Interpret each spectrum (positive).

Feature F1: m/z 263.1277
263.1284 999 precursor
217.1221 726 C14H17O2+
245.1177 647 C15H17O3+
203.1064 592 C13H15O2+
245.0558 460
175.1117 426 C12H15O+
245.1540 359
199.1118 313 C14H15O+
245.0811 312
161.0961 310 C11H13O+
189.1273 280 C13H17O+
157.1012 261 C12H13+
171.1168 252 C13H15+
189.0906 252 C12H13O2+
158.1178 226
227.1068 222 C15H15O2+
203.0703 217 C12H11O3+
157.0498 215 C7H9O4+
Call: Composition C15H19O4+; not identified further. (p = 1.00). Retention 354 s.

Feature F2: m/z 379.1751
379.1745 999 precursor
361.1648 575 C20H25O6+
315.1594 337 C19H23O4+
343.1540 324 C20H23O5+
333.1700 304 C19H25O5+
301.1438 286 C18H21O4+
135.0804 284
255.1381 248 C17H19O2+
123.0807 245 C8H11O+
149.0961 226 C10H13O+
109.0651 225 C7H9O+
343.1912 219
107.0860 217 C8H11+
297.1488 216 C19H21O3+
361.2034 216
161.0960 209 C11H13O+
273.1490 202 C17H21O3+
241.1225 201 C16H17O2+
Call: Composition C20H27O7+; not identified further. (p = 1.00). Retention 363 s.

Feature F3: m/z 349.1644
349.1654 999 precursor
331.1549 492 C19H23O5+
303.1596 316 C18H23O4+
285.1491 310 C18H21O3+
243.1374 268 C16H19O2+
271.1339 253 C17H19O3+
313.1436 246 C19H21O4+
331.1917 236
150.0550 184
225.1275 183 C16H17O+
289.1451 182
135.0805 180
229.1219 179 C15H17O2+
173.0962 177 C12H13O+
257.1541 174 C17H21O2+
123.0806 170 C8H11O+
313.1801 170
107.0859 165 C8H11+
Call: Likely formula C19H24O6 ([M+H]+, ion C19H25O6+). (p = 0.86). Retention 354 s.

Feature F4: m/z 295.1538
295.1535 999 precursor
277.1443 946 C16H21O4+
231.1378 735 C15H19O2+
217.1221 701 C14H17O2+
259.1334 549 C16H19O3+
249.1490 507 C15H21O3+
189.1273 487 C13H17O+
203.1065 439 C13H15O2+
175.1117 426 C12H15O+
161.0960 424 C11H13O+
235.1319 391
171.1167 378 C13H15+
119.0857 370 C9H11+
149.0961 364 C10H13O+
189.0910 321 C12H13O2+
277.1794 318
133.1013 314
157.1012 310 C12H13+
Call: Likely formula C16H22O5 ([M+H]+, ion C16H23O5+). (p = 0.96). Retention 344 s.

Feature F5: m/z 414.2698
89.0602 999 C4H9O2+
117.0548 558 C5H9O3+
147.1015 350 C7H15O3+
131.0703 277 C6H11O3+
103.0757 228 C5H11O2+
205.1432 138 C10H21O4+
117.0912 106 C6H13O2+
87.0446 96 C4H7O2+
397.2805 84
161.1171 75 C8H17O3+
101.0601 72 C5H9O2+
133.0859 65
379.1779 50
361.1671 39
141.0909 37
129.0911 37
81.0704 32
103.0393 32
Call: Likely formula C18H36O9 ([M+NH4]+, ion C18H40NO9+). (p = 0.94). Retention 342 s.
Candidates for C18H36O9 [M+NH4]+, with the chance of each: COC(=O)COCCOCCOCCOCCOCCOCCOC(C)C (0.19); CCOCCOCCOCCOCCOCCOCCOCCC(=O)OC (0.08); something else (0.73)

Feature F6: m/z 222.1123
149.0233 999 C8H5O3+
222.1123 921 precursor
162.0901 51
190.0858 37
204.1005 35
176.1072 25
121.0287 21
Call: Composition C12H16NO3+; not identified further. (p = 1.00). Retention 330 s.

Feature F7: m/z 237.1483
237.1480 999 precursor
159.1167 322 C12H15+
219.1375 218 C14H19O2+
177.1271 164 C12H17O+
181.0857 150 C10H13O3+
177.0909 121 C11H13O2+
163.0752 120 C10H11O2+
149.0960 117 C10H13O+
135.0804 108
191.1064 103 C12H15O2+
219.1017 92
131.0855 91 C10H11+
107.0858 86 C8H11+
191.1428 81 C13H19O+
121.1013 80
133.1012 79
145.1011 79 C11H13+
121.0649 77 C8H9O+
Call: Composition C14H21O3+; not identified further. (p = 1.00). Retention 363 s.

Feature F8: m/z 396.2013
361.1650 999 C20H25O6+
379.1761 604 C20H27O7+
343.1542 462 C20H23O5+
315.1594 447 C19H23O4+
333.1699 417 C19H25O5+
301.1438 309 C18H21O4+
379.1368 243
283.1331 231 C18H19O3+
361.1270 228
297.1488 222 C19H21O3+
347.1495 219 C19H23O6+
319.1548 205 C18H23O5+
255.1380 194 C17H19O2+
329.1377 191 C19H21O5+
269.1541 190 C18H21O2+
343.1915 175
361.2019 175
273.1488 172 C17H21O3+
Call: Likely formula C20H26O7 ([M+NH4]+, ion C20H30NO7+). (p = 0.96). Retention 361 s.

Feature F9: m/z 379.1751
379.1754 999 precursor
361.1649 568 C20H25O6+
315.1591 367 C19H23O4+
343.1540 313 C20H23O5+
333.1700 281 C19H25O5+
301.1439 274 C18H21O4+
135.0806 245
297.1488 241 C19H21O3+
109.0652 234 C7H9O+
123.0806 227 C8H11O+
283.1328 226 C18H19O3+
255.1384 219 C17H19O2+
241.1222 200 C16H17O2+
161.0961 196 C11H13O+
119.0857 195 C9H11+
343.1914 192
149.0961 188 C10H13O+
269.1537 187 C18H21O2+
Call: Likely formula C20H26O7 ([M+H]+, ion C20H27O7+). (p = 0.94). Retention 342 s.

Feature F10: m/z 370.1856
335.1483 999 C18H23O6+
353.1589 562 C18H25O7+
117.0548 514 C5H9O3+
289.1432 475 C17H21O4+
307.1536 457 C17H23O5+
335.1853 434
317.1379 429 C18H21O5+
317.1745 392
103.0757 366 C5H11O2+
275.1275 321 C16H19O4+
321.1331 277 C17H21O6+
229.1223 269 C15H17O2+
293.1381 266 C16H21O5+
261.1484 238 C16H21O3+
243.1379 237 C16H19O2+
257.1170 231 C16H17O3+
289.1791 208
271.1329 200 C17H19O3+
Call: Likely formula C18H24O7 ([M+NH4]+, ion C18H28NO7+). (p = 0.96). Retention 361 s.

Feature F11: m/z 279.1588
171.1015 999 C9H15O3+
113.0963 876 C7H13O+
81.0704 421 C6H9+
99.0808 234 C6H11O+
85.0653 207 C5H9O+
91.0394 181 C3H7O3+
145.0858 139 C7H13O3+
79.0548 91 C6H7+
219.1380 82 C14H19O2+
143.0702 82 C7H11O3+
159.1016 77 C8H15O3+
261.1482 48 C16H21O3+
157.0860 45 C8H13O3+
279.1586 41 precursor
101.0965 33
233.1169 32
219.1031 29
233.1532 28
Call: Composition C16H23O4+; not identified further. (p = 1.00). Retention 359 s.

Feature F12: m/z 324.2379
115.0756 999 C6H11O2+
97.0653 245 C6H9O+
117.0912 166 C6H13O2+
117.0549 111 C5H9O3+
131.0704 52 C6H11O3+
289.1428 46
307.1535 42
173.1172 41 C9H17O3+
175.1328 36
163.0752 28
75.0447 27
306.1716 26
307.1170 25
126.0915 25
289.2012 24
99.0808 24
289.1069 24
87.0809 23
Call: Likely formula C15H30O6 ([M+NH4]+, ion C15H34NO6+). (p = 0.99). Retention 325 s.

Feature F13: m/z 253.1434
235.1332 999 C14H19O3+
175.1117 806 C12H15O+
253.1447 656 precursor
189.1274 637 C13H17O+
133.1012 623
193.1221 618 C12H17O2+
207.1376 598 C13H19O2+
147.1168 547 C11H15+
217.1224 480 C14H17O2+
119.0857 470 C9H11+
161.0961 469 C11H13O+
235.1682 393
105.0702 381 C8H9+
107.0859 342 C8H11+
193.0857 330
135.0805 319
147.0805 307 C10H11O+
123.0807 304 C8H11O+
Call: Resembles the [M+H-H2O]+ spectrum of artemisinin (CC1CCC2C(C)C(=O)OC3OC4(C)CCC1C32OO4, m/z 265.1434); the precursor differs by -C. Ion formula C14H21O4+. The scaffold is a hypothesis. Retention 350 s.

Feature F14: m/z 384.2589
131.0704 999 C6H11O3+
117.0549 563 C5H9O3+
117.0912 431 C6H13O2+
145.0859 239 C7H13O3+
349.1636 186
103.0757 167 C5H11O2+
175.1329 159 C9H19O3+
147.1015 102 C7H15O3+
367.1742 98
331.1529 94
303.1583 91
367.2685 82
331.1899 81
175.0973 73 C8H15O4+
321.1689 70
89.0602 66 C4H9O2+
87.0446 65 C4H7O2+
115.0756 59 C6H11O2+
Call: Likely formula C17H34O8 ([M+NH4]+, ion C17H38NO8+). (p = 0.96). Retention 364 s.

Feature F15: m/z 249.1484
249.1502 999 precursor
231.1375 922 C15H19O2+
203.1429 626 C14H19O+
189.1271 567 C13H17O+
161.0961 481 C11H13O+
189.0908 465 C12H13O2+
173.0961 452 C12H13O+
175.1117 443 C12H15O+
203.1067 443 C13H15O2+
231.1012 417
119.0858 368 C9H11+
145.1012 357 C11H13+
185.1324 321 C14H17+
133.1013 316
157.1012 315 C12H13+
147.0805 307 C10H11O+
149.0962 278
175.0754 278 C11H11O2+
Call: Level 3: C15H20O3 | [M+H]+ | parthenolide or isomer | C=C1C(=O)OC2C1CCC(C)=CCCC1(C)OC21 The spectrum does not separate it from Damsin (C=C1C(=O)OC2C1CCC(C)C1CCC(=O)C12C). Retention 359 s.

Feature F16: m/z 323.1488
131.0704 999 C6H11O3+
103.0757 167 C5H11O2+
323.1484 117 precursor
305.1387 81 C17H21O5+
117.0912 63 C6H13O2+
259.1332 61 C16H19O3+
217.1221 56 C14H17O2+
245.1166 53 C15H17O3+
287.1280 48 C17H19O4+
277.1436 47 C16H21O4+
203.1063 44 C13H15O2+
99.0809 41 C6H11O+
263.1289 37
305.1768 37
287.1643 36
199.1118 35
175.1118 34
81.0704 34
Call: Likely formula C17H22O6 ([M+H]+, ion C17H23O6+). (p = 0.84). Retention 329 s.

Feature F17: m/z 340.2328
131.0703 999 C6H11O3+
157.0859 202 C8H13O3+
103.0757 130 C5H11O2+
117.0548 111 C5H9O3+
99.0809 109 C6H11O+
171.1016 84 C9H15O3+
305.1376 67
323.2057 63 C15H31O7+
117.0912 59 C6H13O2+
323.1471 48
81.0704 46 C6H9+
113.0963 41 C7H13O+
189.1119 30
277.1429 29
287.1272 29
145.0858 28
259.1327 27
103.0394 26
Call: Likely formula C15H30O7 ([M+NH4]+, ion C15H34NO7+). (p = 0.87). Retention 328 s.

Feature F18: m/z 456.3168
115.0757 999 C6H11O2+
97.0653 274 C6H9O+
131.0704 270 C6H11O3+
173.1173 218 C9H17O3+
75.0447 200 C3H7O2+
113.0601 168 C6H9O2+
133.0860 136
117.0549 135 C5H9O3+
99.0809 102 C6H11O+
117.0912 91 C6H13O2+
101.0601 90 C5H9O2+
421.1912 78
191.1280 66 C9H19O4+
189.1122 65 C9H17O4+
403.1725 63
247.1535 50 C12H23O5+
103.0394 43 C4H7O3+
375.1816 42
Call: Likely formula C21H42O9 ([M+NH4]+, ion C21H46NO9+). (p = 0.96). Retention 352 s.

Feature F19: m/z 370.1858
103.0758 999 C5H11O2+
117.0549 374 C5H9O3+
335.1489 369 C18H23O6+
161.1172 337 C8H17O3+
117.0912 334 C6H13O2+
353.1592 223 C18H25O7+
353.2529 212
208.1194 205
87.0810 185 C5H11O+
289.1436 180 C17H21O4+
317.1383 173 C18H21O5+
307.1537 166 C17H23O5+
131.0704 151 C6H11O3+
101.0601 144 C5H9O2+
103.0394 138 C4H7O3+
275.1278 135 C16H19O4+
135.0553 116
317.1747 113
Call: Likely formula C18H24O7 ([M+NH4]+, ion C18H28NO7+). (p = 0.96). Retention 341 s.

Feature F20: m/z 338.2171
131.0704 999 C6H11O3+
115.0756 187 C6H11O2+
103.0758 153 C5H11O2+
321.1355 57
97.0653 44 C6H9O+
303.1227 43
303.1590 40
189.1122 29
275.1277 27
191.1279 26
321.1700 25
285.1485 23
320.1540 23
Call: Likely formula C15H28O7 ([M+NH4]+, ion C15H32NO7+). (p = 0.92). Retention 340 s.

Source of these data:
Source given for the study: environmental samples
Mass spectrometer: Q Exactive
Preparation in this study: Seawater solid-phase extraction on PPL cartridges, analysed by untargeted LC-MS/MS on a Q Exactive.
Extract: PPL solid-phase extraction
Material: coastal sea water DOM
Study: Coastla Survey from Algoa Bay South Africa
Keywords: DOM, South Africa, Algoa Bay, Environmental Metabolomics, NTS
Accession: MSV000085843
